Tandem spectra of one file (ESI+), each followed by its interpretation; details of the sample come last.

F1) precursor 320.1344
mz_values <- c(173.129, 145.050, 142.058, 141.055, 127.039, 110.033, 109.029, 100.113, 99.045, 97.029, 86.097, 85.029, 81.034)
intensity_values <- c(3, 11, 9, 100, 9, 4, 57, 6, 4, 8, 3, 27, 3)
ann <- c(NA, "C6H9O4+ loss of C7H13NO4", NA, "C7H9O3+ loss of C6H13NO5", "C6H7O3+ loss of C7H15NO5", NA, "C6H5O2+", NA, NA, "C5H5O2+", NA, "C4H5O2+", NA)
Annotation: Likely formula C13H18O8 ([M+NH4]+, ion C13H22NO8+). Class: Organooxygen compounds. Confidence 1.00. Eluted at 0.6 min.
Possible structures for C13H18O8 [M+NH4]+ (probability): Methoxybenzenediol + O-Hex, COc1cc(O)ccc1OC1OC(CO)C(O)C(O)C1O, p=0.26; COc1cc(O)cc(OC2OC(CO)C(O)C(O)C2O)c1, p=0.13; Tachioside, COc1cc(OC2OC(CO)C(O)C(O)C2O)ccc1O, p=0.12; COc1ccc(O)c(OC2OC(CO)C(O)C(O)C2O)c1, p=0.07; COc1c(O)cccc1OC1OC(CO)C(O)C(O)C1O, p=0.06; none of these, p=0.36

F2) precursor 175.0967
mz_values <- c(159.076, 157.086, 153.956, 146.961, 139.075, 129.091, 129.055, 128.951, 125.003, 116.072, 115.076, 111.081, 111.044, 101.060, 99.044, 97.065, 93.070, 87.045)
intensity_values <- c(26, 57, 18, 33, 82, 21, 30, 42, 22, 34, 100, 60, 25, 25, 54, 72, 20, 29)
ann <- c(NA, "C8H13O3+ loss of H2O", NA, NA, "C8H11O2+ loss of 2 H2O", "C7H13O2+ loss of CH2O2", "C6H9O3+ loss of C2H6O", NA, NA, NA, "C6H11O2+ loss of C2H4O2", "C7H11O+ loss of CH2O2 + H2O", "C6H7O2+ loss of C2H8O2", "C5H9O2+ loss of C3H6O2", "C5H7O2+ loss of C3H8O2", "C6H9O+ loss of C2H6O3", "C7H9+ loss of CH6O4", "C4H7O2+ loss of C4H8O2")
Annotation: Ion formula C8H15O4+; adduct and structure open. Confidence 1.00. Eluted at 0.6 min.

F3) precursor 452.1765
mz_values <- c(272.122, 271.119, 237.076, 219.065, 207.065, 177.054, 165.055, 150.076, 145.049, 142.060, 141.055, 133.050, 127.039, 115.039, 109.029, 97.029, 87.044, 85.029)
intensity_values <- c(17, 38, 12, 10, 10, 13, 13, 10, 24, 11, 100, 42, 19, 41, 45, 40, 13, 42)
ann <- c(NA, "C13H19O6+ loss of C5H11NO6", "C12H13O5+", "C12H11O4+", "C11H11O4+", "C10H9O3+", "C9H9O3+", "C5H12NO4+", "C6H9O4+", NA, "C7H9O3+", "C5H9O4+", "C6H7O3+", "C5H7O3+", "C6H5O2+", "C5H5O2+", "C4H7O2+", "C4H5O2+")
Annotation: Likely formula C18H26O12 ([M+NH4]+, ion C18H30NO12+). Confidence 0.99. Eluted at 0.6 min.

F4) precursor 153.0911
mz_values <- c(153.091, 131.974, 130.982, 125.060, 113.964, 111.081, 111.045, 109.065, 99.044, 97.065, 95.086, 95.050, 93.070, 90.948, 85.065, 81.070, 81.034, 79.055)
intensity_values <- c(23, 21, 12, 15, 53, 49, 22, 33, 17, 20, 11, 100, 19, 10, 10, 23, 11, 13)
ann <- c("precursor", NA, NA, "C7H9O2+ loss of C2H4", NA, "C7H11O+ loss of C2H2O", "C6H7O2+ loss of C3H6", "C7H9O+ loss of C2H4O", "C5H7O2+ loss of C4H6", "C6H9O+ loss of C3H4O", "C7H11+ loss of C2H2O2", "C6H7O+ loss of C3H6O", "C7H9+ loss of C2H4O2", NA, "C5H9O+ loss of C4H4O", "C6H9+ loss of C3H4O2", "C5H5O+ loss of C4H8O", "C6H7+ loss of C3H6O2")
Annotation: Ion formula C9H13O2+; adduct and structure open. Confidence 1.00. Eluted at 0.7 min.

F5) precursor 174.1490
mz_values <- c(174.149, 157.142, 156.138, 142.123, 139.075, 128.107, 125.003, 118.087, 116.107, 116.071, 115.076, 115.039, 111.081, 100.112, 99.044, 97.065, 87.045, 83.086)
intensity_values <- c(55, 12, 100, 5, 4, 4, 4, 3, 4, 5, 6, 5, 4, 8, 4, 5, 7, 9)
ann <- c("precursor", NA, "C9H18NO+ loss of H2O", NA, NA, NA, NA, NA, NA, NA, "C6H11O2+ loss of C3H9N", NA, NA, NA, NA, "C6H9O+ loss of C3H11NO", "C4H7O2+ loss of C5H13N", "C6H11+ loss of C3H9NO2")
Annotation: Ion formula C9H20NO2+; adduct and structure open. Confidence 1.00. Eluted at 0.7 min.

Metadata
Source given for the study: environmental samples
MS platform: Q Exactive
Preparation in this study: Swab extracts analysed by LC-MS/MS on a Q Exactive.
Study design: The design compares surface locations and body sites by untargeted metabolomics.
This injection: area: Driver; material: car surface swab
Title: MS Human habitat Group 3
Tags: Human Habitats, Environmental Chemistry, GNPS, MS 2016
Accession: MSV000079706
